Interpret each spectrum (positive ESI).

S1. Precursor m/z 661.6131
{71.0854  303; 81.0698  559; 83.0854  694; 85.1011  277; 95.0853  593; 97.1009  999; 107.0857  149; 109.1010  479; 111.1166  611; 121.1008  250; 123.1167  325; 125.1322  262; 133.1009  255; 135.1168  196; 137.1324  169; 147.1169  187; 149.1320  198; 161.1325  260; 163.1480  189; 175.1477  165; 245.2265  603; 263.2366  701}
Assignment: Best ion formula, uncertain: C43H81O4+. Estimated probability 0.75. Observed at 19.8 min. CE 30.
Assigned peaks: 263.2366 C18H31O+; 245.2265 C18H29+; 175.1477 C13H19+; 163.1480 C12H19+; 161.1325 C12H17+; 149.1320 C11H17+; 147.1169 C11H15+; 137.1324 C10H17+; 135.1168 C10H15+; 133.1009 C10H13+; 125.1322 C9H17+; 123.1167 C9H15+; 121.1008 C9H13+; 111.1166 C8H15+; 109.1010 C8H13+; 107.0857 C8H11+; 97.1009 C7H13+; 95.0853 C7H11+; 85.1011 C6H13+; 83.0854 C6H11+; 81.0698 C6H9+; 71.0854 C5H11+

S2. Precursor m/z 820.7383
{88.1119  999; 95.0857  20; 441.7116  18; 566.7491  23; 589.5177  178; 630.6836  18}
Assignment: Ion formula C51H98NO6+; adduct and structure open. Estimated probability 0.99. Observed at 19.8 min. CE 30.
Assigned peaks: 589.5177 C38H69O4+

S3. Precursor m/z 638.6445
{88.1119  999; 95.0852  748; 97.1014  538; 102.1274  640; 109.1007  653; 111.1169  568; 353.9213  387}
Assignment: Best ion formula, uncertain: C41H84NO3+. Estimated probability 0.51. Observed at 19.9 min. CE 30.
Assigned peaks: 111.1169 C8H15+; 109.1007 C8H13+; 97.1014 C7H13+; 95.0852 C7H11+

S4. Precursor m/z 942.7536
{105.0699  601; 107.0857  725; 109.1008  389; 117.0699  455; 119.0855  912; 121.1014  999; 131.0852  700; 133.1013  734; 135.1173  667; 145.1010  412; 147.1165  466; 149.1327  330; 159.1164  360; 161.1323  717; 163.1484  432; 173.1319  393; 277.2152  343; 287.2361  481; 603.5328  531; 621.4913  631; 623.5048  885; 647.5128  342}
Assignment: Ion formula C61H100NO6+; adduct and structure open. Estimated probability 1.00. Observed at 19.9 min. CE 30.
Assigned peaks: 623.5048 C44H65NO+•; 603.5328 C39H71O4+; 287.2361 C20H31O+; 277.2152 C18H29O2+; 173.1319 C13H17+; 163.1484 C12H19+; 161.1323 C12H17+; 159.1164 C12H15+; 149.1327 C11H17+; 147.1165 C11H15+; 145.1010 C11H13+; 135.1173 C10H15+; 133.1013 C10H13+; 131.0852 C10H11+; 121.1014 C9H13+; 119.0855 C9H11+; 117.0699 C9H9+; 109.1008 C8H13+; 107.0857 C8H11+; 105.0699 C8H9+

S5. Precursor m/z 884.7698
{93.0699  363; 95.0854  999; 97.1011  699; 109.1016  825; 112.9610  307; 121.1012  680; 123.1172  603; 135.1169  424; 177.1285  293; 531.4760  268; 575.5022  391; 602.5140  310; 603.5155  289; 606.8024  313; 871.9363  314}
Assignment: Ion formula C56H102NO6+; adduct and structure open. Estimated probability 1.00. Observed at 19.9 min. CE 30.
Assigned peaks: 602.5140 C38H68NO4+; 575.5022 C37H67O4+; 531.4760 C35H63O3+; 135.1169 C10H15+; 123.1172 C9H15+; 121.1012 C9H13+; 109.1016 C8H13+; 97.1011 C7H13+; 95.0854 C7H11+; 93.0699 C7H9+

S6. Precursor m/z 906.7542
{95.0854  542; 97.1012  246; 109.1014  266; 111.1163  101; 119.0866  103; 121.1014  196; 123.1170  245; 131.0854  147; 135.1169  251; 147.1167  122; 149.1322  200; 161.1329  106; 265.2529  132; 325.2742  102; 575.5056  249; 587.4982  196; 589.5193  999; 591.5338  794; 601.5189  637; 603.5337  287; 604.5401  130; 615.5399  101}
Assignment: Ion formula C58H100NO6+; adduct and structure open. Estimated probability 0.93. Observed at 19.9 min. CE 30.
Assigned peaks: 604.5401 C39H72O4+•; 603.5337 C39H71O4+; 601.5189 C39H69O4+; 591.5338 C38H71O4+; 589.5193 C38H69O4+; 575.5056 C40H65NO+•; 265.2529 C18H33O+; 161.1329 C12H17+; 149.1322 C11H17+; 147.1167 C11H15+; 135.1169 C10H15+; 131.0854 C10H11+; 123.1170 C9H15+; 121.1014 C9H13+; 111.1163 C8H15+; 109.1014 C8H13+; 97.1012 C7H13+; 95.0854 C7H11+

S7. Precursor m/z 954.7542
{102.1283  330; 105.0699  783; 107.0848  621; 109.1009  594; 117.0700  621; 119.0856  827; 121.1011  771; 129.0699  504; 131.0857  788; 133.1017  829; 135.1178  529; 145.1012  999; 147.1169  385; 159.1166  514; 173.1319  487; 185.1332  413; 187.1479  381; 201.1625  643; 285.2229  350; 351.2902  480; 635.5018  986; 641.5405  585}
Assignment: Ion formula C62H100NO6+; adduct and structure open. Estimated probability 0.97. Observed at 20.0 min. CE 30.
Assigned peaks: 635.5018 C42H67O4+; 201.1625 C15H21+; 187.1479 C14H19+; 173.1319 C13H17+; 159.1166 C12H15+; 147.1169 C11H15+; 145.1012 C11H13+; 133.1017 C10H13+; 131.0857 C10H11+; 129.0699 C10H9+; 121.1011 C9H13+; 119.0856 C9H11+; 117.0700 C9H9+; 109.1009 C8H13+; 107.0848 C8H11+; 105.0699 C8H9+

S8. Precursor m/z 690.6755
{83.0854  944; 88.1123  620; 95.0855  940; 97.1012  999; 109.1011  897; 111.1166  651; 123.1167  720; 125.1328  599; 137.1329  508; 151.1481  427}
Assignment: Precursor ion composition C45H88NO3+; no structure assigned. Observed at 20.0 min. CE 30.
Assigned peaks: 151.1481 C11H19+; 137.1329 C10H17+; 125.1328 C9H17+; 123.1167 C9H15+; 111.1166 C8H15+; 109.1011 C8H13+; 97.1012 C7H13+; 95.0855 C7H11+; 83.0854 C6H11+

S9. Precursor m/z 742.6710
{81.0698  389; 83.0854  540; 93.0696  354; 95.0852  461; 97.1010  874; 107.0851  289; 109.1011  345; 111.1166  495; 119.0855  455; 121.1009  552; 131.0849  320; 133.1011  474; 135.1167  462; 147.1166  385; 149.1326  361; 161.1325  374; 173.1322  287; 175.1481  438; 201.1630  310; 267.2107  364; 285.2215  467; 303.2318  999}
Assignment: Likely formula C48H84O4 ([M+NH4]+, ion C48H88NO4+). Estimated probability 0.87. Observed at 20.0 min. CE 30.
Assigned peaks: 303.2318 C20H31O2+; 285.2215 C20H29O+; 267.2107 C20H27+; 201.1630 C15H21+; 175.1481 C13H19+; 173.1322 C13H17+; 161.1325 C12H17+; 149.1326 C11H17+; 147.1166 C11H15+; 135.1167 C10H15+; 133.1011 C10H13+; 131.0849 C10H11+; 121.1009 C9H13+; 119.0855 C9H11+; 111.1166 C8H15+; 109.1011 C8H13+; 107.0851 C8H11+; 97.1010 C7H13+; 95.0852 C7H11+; 93.0696 C7H9+; 83.0854 C6H11+; 81.0698 C6H9+

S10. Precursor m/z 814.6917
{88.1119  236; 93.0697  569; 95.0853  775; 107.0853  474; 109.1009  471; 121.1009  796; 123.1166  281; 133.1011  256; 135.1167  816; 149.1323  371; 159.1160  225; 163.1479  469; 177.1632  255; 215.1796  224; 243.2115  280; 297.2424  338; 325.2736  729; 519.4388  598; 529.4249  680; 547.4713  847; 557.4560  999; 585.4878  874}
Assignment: Ion formula C51H92NO6+; adduct and structure open. Estimated probability 0.99. Observed at 20.0 min. CE 30.
Assigned peaks: 585.4878 C38H65O4+; 557.4560 C36H61O4+; 547.4713 C35H63O4+; 529.4249 C34H57O4+; 519.4388 C33H59O4+; 325.2736 C20H37O3+; 297.2424 C18H33O3+; 215.1796 C16H23+; 177.1632 C13H21+; 163.1479 C12H19+; 159.1160 C12H15+; 149.1323 C11H17+; 135.1167 C10H15+; 133.1011 C10H13+; 123.1166 C9H15+; 121.1009 C9H13+; 109.1009 C8H13+; 107.0853 C8H11+; 95.0853 C7H11+; 93.0697 C7H9+

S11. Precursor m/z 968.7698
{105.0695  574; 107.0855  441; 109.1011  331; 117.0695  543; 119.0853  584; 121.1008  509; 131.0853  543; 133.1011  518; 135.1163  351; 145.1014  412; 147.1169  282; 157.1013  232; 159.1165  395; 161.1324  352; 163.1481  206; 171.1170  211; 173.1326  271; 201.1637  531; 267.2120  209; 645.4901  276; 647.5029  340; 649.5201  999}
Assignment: Ion formula C63H102NO6+; adduct and structure open. Class: Glycerolipids. Estimated probability 1.00. Observed at 20.0 min. CE 30.
Assigned peaks: 649.5201 C46H67NO+•; 647.5029 C43H67O4+; 201.1637 C15H21+; 173.1326 C13H17+; 171.1170 C13H15+; 163.1481 C12H19+; 161.1324 C12H17+; 159.1165 C12H15+; 157.1013 C12H13+; 147.1169 C11H15+; 145.1014 C11H13+; 135.1163 C10H15+; 133.1011 C10H13+; 131.0853 C10H11+; 121.1008 C9H13+; 119.0853 C9H11+; 117.0695 C9H9+; 109.1011 C8H13+; 107.0855 C8H11+; 105.0695 C8H9+

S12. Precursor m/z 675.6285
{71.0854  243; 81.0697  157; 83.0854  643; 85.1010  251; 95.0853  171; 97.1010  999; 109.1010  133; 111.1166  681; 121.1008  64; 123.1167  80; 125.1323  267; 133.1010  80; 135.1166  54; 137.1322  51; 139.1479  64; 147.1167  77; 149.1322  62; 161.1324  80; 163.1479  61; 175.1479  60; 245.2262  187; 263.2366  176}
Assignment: Best ion formula, uncertain: C44H83O4+. Estimated probability 0.55. Observed at 20.0 min. CE 30.
Assigned peaks: 263.2366 C18H31O+; 245.2262 C18H29+; 175.1479 C13H19+; 163.1479 C12H19+; 161.1324 C12H17+; 149.1322 C11H17+; 147.1167 C11H15+; 139.1479 C10H19+; 137.1322 C10H17+; 135.1166 C10H15+; 133.1010 C10H13+; 125.1323 C9H17+; 123.1167 C9H15+; 121.1008 C9H13+; 111.1166 C8H15+; 109.1010 C8H13+; 97.1010 C7H13+; 95.0853 C7H11+; 85.1010 C6H13+; 83.0854 C6H11+; 81.0697 C6H9+; 71.0854 C5H11+

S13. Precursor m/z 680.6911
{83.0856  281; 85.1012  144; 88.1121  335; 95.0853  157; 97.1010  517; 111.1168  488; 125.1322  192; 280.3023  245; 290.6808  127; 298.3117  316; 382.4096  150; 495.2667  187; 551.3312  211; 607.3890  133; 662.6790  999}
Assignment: Likely formula C44H89NO3 ([M+H]+, ion C44H90NO3+). Estimated probability 0.92. Observed at 20.1 min. CE 30.
Assigned peaks: 662.6790 C44H88NO2+ (loss of H2O); 125.1322 C9H17+; 111.1168 C8H15+; 97.1010 C7H13+; 95.0853 C7H11+; 88.1121 C5H14N+; 85.1012 C6H13+; 83.0856 C6H11+

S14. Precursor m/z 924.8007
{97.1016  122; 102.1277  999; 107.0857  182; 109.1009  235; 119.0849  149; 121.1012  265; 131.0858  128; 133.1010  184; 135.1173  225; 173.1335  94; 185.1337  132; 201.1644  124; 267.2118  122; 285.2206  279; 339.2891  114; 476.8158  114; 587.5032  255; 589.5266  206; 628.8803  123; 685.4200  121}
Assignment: Ion formula C59H106NO6+; adduct and structure open. Estimated probability 0.94. Observed at 20.1 min. CE 30.
Assigned peaks: 587.5032 C38H67O4+; 339.2891 C21H39O3+; 285.2206 C20H29O+; 201.1644 C15H21+; 135.1173 C10H15+; 133.1010 C10H13+; 131.0858 C10H11+; 121.1012 C9H13+; 119.0849 C9H11+; 109.1009 C8H13+; 107.0857 C8H11+; 97.1016 C7H13+

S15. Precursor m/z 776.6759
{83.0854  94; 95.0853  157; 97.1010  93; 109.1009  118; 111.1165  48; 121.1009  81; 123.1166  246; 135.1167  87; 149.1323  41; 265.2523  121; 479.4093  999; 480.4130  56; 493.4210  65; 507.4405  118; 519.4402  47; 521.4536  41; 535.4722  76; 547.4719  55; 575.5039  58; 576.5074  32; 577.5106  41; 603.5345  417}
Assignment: Best ion formula, uncertain: C48H90NO6+. Observed at 20.1 min. CE 30.
Assigned peaks: 603.5345 C39H71O4+ (loss of C9H19NO2); 575.5039 C37H67O4+; 547.4719 C35H63O4+; 535.4722 C34H63O4+; 519.4402 C33H59O4+; 507.4405 C32H59O4+; 479.4093 C30H55O4+; 265.2523 C18H33O+; 149.1323 C11H17+; 135.1167 C10H15+; 123.1166 C9H15+; 121.1009 C9H13+; 111.1165 C8H15+; 109.1009 C8H13+; 97.1010 C7H13+; 95.0853 C7H11+; 83.0854 C6H11+

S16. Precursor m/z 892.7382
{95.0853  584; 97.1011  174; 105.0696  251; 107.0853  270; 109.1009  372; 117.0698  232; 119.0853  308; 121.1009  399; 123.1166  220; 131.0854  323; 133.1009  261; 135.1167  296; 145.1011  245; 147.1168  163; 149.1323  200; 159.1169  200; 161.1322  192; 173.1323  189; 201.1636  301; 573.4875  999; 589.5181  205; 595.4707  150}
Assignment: Best ion formula, uncertain: C57H98NO6+. Observed at 20.1 min. CE 30.
Assigned peaks: 595.4707 C39H63O4+; 589.5181 C38H69O4+; 573.4875 C37H65O4+; 201.1636 C15H21+; 173.1323 C13H17+; 161.1322 C12H17+; 159.1169 C12H15+; 149.1323 C11H17+; 147.1168 C11H15+; 145.1011 C11H13+; 135.1167 C10H15+; 133.1009 C10H13+; 131.0854 C10H11+; 123.1166 C9H15+; 121.1009 C9H13+; 119.0853 C9H11+; 117.0698 C9H9+; 109.1009 C8H13+; 107.0853 C8H11+; 105.0696 C8H9+; 97.1011 C7H13+; 95.0853 C7H11+

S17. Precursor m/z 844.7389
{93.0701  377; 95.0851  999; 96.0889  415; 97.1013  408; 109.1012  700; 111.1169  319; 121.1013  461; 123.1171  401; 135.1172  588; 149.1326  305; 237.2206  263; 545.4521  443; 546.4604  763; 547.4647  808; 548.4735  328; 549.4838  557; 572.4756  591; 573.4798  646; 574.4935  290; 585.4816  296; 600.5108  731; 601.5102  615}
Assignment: Best ion formula, uncertain: C53H98NO6+. Observed at 20.2 min. CE 30.
Assigned peaks: 600.5108 C39H68O4+•; 574.4935 C37H66O4+•; 237.2206 C16H29O+; 149.1326 C11H17+; 135.1172 C10H15+; 123.1171 C9H15+; 121.1013 C9H13+; 111.1169 C8H15+; 109.1012 C8H13+; 97.1013 C7H13+; 95.0851 C7H11+; 93.0701 C7H9+

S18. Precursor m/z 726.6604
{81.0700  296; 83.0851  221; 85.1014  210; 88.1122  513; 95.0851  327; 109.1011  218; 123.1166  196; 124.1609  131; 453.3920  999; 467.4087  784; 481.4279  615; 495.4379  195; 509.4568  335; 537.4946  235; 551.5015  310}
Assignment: Ion formula C44H88NO6+; adduct and structure open. Estimated probability 1.00. Observed at 20.2 min. CE 30.
Assigned peaks: 551.5015 C35H67O4+ (loss of C9H21NO2); 509.4568 C32H61O4+; 467.4087 C29H55O4+; 453.3920 C28H53O4+; 123.1166 C9H15+; 109.1011 C8H13+; 95.0851 C7H11+; 85.1014 C6H13+; 83.0851 C6H11+; 81.0700 C6H9+

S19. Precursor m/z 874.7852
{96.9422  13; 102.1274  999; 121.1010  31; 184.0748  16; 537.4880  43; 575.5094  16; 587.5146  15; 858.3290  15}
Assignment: Ion formula C55H104NO6+; adduct and structure open. Class: Glycerolipids. Estimated probability 0.91. Observed at 20.2 min. CE 30.
Assigned peaks: 537.4880 C34H65O4+

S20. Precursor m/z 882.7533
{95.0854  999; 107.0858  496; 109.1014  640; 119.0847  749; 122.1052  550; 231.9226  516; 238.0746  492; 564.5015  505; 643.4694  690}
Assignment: Ion formula C54H101NNaO6+; adduct and structure open. Another ion of the same compound would help confirm this. Estimated probability 0.96. Observed at 20.2 min. CE 30.
Assigned peaks: 119.0847 C9H11+; 109.1014 C8H13+; 107.0858 C8H11+; 95.0854 C7H11+

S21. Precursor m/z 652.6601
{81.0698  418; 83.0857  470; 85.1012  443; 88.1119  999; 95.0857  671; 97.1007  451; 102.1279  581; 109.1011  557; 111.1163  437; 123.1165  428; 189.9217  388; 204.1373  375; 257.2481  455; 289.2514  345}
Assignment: Best ion formula, uncertain: C42H86NO3+. Estimated probability 0.58. Observed at 20.2 min. CE 30.
Assigned peaks: 289.2514 C20H33O+; 123.1165 C9H15+; 111.1163 C8H15+; 109.1011 C8H13+; 97.1007 C7H13+; 95.0857 C7H11+; 85.1012 C6H13+; 83.0857 C6H11+; 81.0698 C6H9+

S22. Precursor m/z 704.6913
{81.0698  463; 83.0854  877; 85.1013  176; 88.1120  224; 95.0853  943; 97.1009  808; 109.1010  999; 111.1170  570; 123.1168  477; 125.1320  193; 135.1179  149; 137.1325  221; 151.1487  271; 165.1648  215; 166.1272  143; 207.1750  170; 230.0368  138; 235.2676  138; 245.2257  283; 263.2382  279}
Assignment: Ion formula C46H90NO3+; adduct and structure open. Estimated probability 0.96. Observed at 20.3 min. CE 30.
Assigned peaks: 245.2257 C18H29+; 207.1750 C14H23O+; 151.1487 C11H19+; 137.1325 C10H17+; 125.1320 C9H17+; 123.1168 C9H15+; 111.1170 C8H15+; 109.1010 C8H13+; 97.1009 C7H13+; 95.0853 C7H11+; 85.1013 C6H13+; 83.0854 C6H11+; 81.0698 C6H9+

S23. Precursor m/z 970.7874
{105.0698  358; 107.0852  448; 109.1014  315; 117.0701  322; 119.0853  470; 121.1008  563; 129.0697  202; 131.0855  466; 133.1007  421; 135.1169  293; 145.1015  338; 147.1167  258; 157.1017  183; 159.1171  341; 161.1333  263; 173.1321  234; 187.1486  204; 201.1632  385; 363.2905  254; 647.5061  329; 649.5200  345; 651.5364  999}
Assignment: Ion formula C63H104NO6+; adduct and structure open. Class: Glycerolipids. Estimated probability 1.00. Observed at 20.3 min. CE 30.
Assigned peaks: 651.5364 C46H69NO+•; 649.5200 C46H67NO+•; 363.2905 C26H37N+•; 201.1632 C15H21+; 187.1486 C14H19+; 173.1321 C13H17+; 159.1171 C12H15+; 157.1017 C12H13+; 147.1167 C11H15+; 145.1015 C11H13+; 135.1169 C10H15+; 133.1007 C10H13+; 131.0855 C10H11+; 129.0697 C10H9+; 121.1008 C9H13+; 119.0853 C9H11+; 117.0701 C9H9+; 109.1014 C8H13+; 107.0852 C8H11+; 105.0698 C8H9+

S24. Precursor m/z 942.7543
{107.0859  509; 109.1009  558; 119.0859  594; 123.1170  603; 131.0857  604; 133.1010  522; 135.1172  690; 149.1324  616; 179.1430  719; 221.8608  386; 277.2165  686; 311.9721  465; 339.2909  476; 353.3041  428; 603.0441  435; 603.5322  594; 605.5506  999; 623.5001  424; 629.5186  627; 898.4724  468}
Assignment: Ion formula C61H100NO6+; adduct and structure open. Estimated probability 0.98. Observed at 20.3 min. CE 30.
Assigned peaks: 605.5506 C39H73O4+; 603.5322 C39H71O4+; 353.3041 C22H41O3+; 339.2909 C24H37N+•; 277.2165 C18H29O2+; 179.1430 C12H19O+; 149.1324 C11H17+; 135.1172 C10H15+; 133.1010 C10H13+; 131.0857 C10H11+; 123.1170 C9H15+; 119.0859 C9H11+; 109.1009 C8H13+; 107.0859 C8H11+

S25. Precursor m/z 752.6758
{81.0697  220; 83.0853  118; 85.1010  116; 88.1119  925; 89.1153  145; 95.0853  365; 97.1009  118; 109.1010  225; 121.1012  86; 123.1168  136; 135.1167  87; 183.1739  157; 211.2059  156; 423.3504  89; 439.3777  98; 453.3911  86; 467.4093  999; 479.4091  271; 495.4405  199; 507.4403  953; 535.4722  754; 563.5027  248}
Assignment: Ion formula C46H90NO6+; adduct and structure open. Class: Glycerolipids. Estimated probability 1.00. Observed at 20.3 min. CE 30.
Assigned peaks: 563.5027 C36H67O4+ (loss of C10H23NO2); 535.4722 C34H63O4+; 507.4403 C32H59O4+; 495.4405 C31H59O4+; 479.4091 C30H55O4+; 467.4093 C29H55O4+; 439.3777 C27H51O4+; 211.2059 C14H27O+; 183.1739 C12H23O+; 135.1167 C10H15+; 123.1168 C9H15+; 121.1012 C9H13+; 109.1010 C8H13+; 97.1009 C7H13+; 95.0853 C7H11+; 85.1010 C6H13+; 83.0853 C6H11+; 81.0697 C6H9+

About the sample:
Source: Caenorhabditis elegans
Mass spectrometer: Thermo Orbitrap ID-X Tribrid
Study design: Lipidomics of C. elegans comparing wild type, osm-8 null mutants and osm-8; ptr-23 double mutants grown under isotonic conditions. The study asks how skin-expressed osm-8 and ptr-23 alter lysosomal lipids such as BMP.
Time: day 1 adult
Material: whole worms (day 1 adults)
Genotype: wild type
Method: positive mode lipidomics, C18
Medium: NGM plates with OP50, 51 mM NaCl
Study: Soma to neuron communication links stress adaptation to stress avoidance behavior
